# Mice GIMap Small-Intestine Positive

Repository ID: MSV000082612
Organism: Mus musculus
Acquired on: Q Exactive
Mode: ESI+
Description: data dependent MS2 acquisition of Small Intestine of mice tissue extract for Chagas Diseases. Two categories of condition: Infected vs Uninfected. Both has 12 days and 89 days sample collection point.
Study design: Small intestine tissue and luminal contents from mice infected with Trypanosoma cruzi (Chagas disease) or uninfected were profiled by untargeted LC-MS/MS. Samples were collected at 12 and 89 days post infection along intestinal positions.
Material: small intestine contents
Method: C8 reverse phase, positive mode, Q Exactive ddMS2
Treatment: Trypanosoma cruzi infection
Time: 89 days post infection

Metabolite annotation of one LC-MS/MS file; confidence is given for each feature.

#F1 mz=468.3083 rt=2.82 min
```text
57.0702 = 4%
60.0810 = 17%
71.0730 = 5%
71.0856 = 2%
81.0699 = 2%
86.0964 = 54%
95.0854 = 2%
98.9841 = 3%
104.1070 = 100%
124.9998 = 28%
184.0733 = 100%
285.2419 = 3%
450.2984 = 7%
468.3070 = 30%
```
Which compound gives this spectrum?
Fragments are those of a lysophosphatidylcholine. Mass fits LPC 14:0, C22H46NO7P, as [M+H]+. The spectrum gives chain length, not branching or attachment site.
Annotated peaks: m/z 60.0810 C3H10N+; m/z 86.0964 C5H12N+; m/z 104.1070 C5H14NO+; m/z 124.9998 C2H6O4P+; m/z 184.0733 C5H15NO4P+; m/z 450.2984 C22H45NO6P+; m/z 468.3070 C22H47NO7P+ (precursor)

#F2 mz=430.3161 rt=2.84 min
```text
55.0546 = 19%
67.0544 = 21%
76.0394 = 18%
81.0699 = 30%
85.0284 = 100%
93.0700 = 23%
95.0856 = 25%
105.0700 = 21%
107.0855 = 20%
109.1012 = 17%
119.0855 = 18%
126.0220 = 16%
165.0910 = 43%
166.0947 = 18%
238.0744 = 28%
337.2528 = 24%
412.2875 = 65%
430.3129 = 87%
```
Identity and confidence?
Lipid: CAR 16:1;O2 (C23H43NO6, [M+H]+).
Annotated peaks: m/z 55.0546 C4H7+; m/z 67.0544 C5H7+; m/z 76.0394 C2H6NO2+; m/z 81.0699 C6H9+; m/z 85.0284 C4H5O2+; m/z 93.0700 C7H9+; m/z 95.0856 C7H11+; m/z 105.0700 C8H9+; m/z 107.0855 C8H11+; m/z 109.1012 C8H13+; m/z 119.0855 C9H11+; m/z 165.0910 C10H13O2+; m/z 430.3129 C23H44NO6+ (precursor)

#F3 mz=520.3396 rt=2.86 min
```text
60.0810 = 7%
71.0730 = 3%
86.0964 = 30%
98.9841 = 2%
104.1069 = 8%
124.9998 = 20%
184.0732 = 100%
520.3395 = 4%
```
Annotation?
LPC 18:2, C26H50NO7P, [M+H]+; lysophosphatidylcholine by its class-specific fragments.
Annotated peaks: m/z 60.0810 C3H10N+; m/z 86.0964 C5H12N+; m/z 104.1069 C5H14NO+; m/z 124.9998 C2H6O4P+; m/z 184.0732 C5H15NO4P+; m/z 520.3395 C26H51NO7P+ (precursor)

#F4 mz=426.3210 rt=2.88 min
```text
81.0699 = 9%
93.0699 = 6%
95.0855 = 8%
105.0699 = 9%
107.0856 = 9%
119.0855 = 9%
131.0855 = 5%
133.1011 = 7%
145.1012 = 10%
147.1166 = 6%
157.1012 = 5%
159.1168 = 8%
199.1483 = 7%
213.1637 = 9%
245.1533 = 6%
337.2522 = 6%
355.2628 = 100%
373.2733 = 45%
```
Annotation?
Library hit: cholic acid; C24H40O5; [M+NH4]+; CC(CCC(=O)O)C1CCC2C3C(O)CC4CC(O)CCC4(C)C3CC(O)C12C.
Annotated peaks: m/z 81.0699 C6H9+; m/z 93.0699 C7H9+; m/z 95.0855 C7H11+; m/z 105.0699 C8H9+; m/z 107.0856 C8H11+; m/z 119.0855 C9H11+; m/z 131.0855 C10H11+; m/z 133.1011 C10H13+; m/z 145.1012 C11H13+; m/z 147.1166 C11H15+; m/z 157.1012 C12H13+; m/z 159.1168 C12H15+; m/z 199.1483 C15H19+; m/z 213.1637 C16H21+; m/z 337.2522 C24H33O+; m/z 355.2628 C24H35O2+; m/z 373.2733 C24H37O3+

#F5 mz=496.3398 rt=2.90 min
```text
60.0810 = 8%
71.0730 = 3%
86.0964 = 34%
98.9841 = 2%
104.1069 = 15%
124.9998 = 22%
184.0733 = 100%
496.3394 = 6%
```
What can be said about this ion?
Lipid: LPC 16:0 (C24H50NO7P, [M+H]+). Branching and the place of the chain on the backbone are not determined.
Annotated peaks: m/z 60.0810 C3H10N+; m/z 86.0964 C5H12N+; m/z 104.1069 C5H14NO+; m/z 124.9998 C2H6O4P+; m/z 184.0733 C5H15NO4P+; m/z 496.3394 C24H51NO7P+ (precursor)
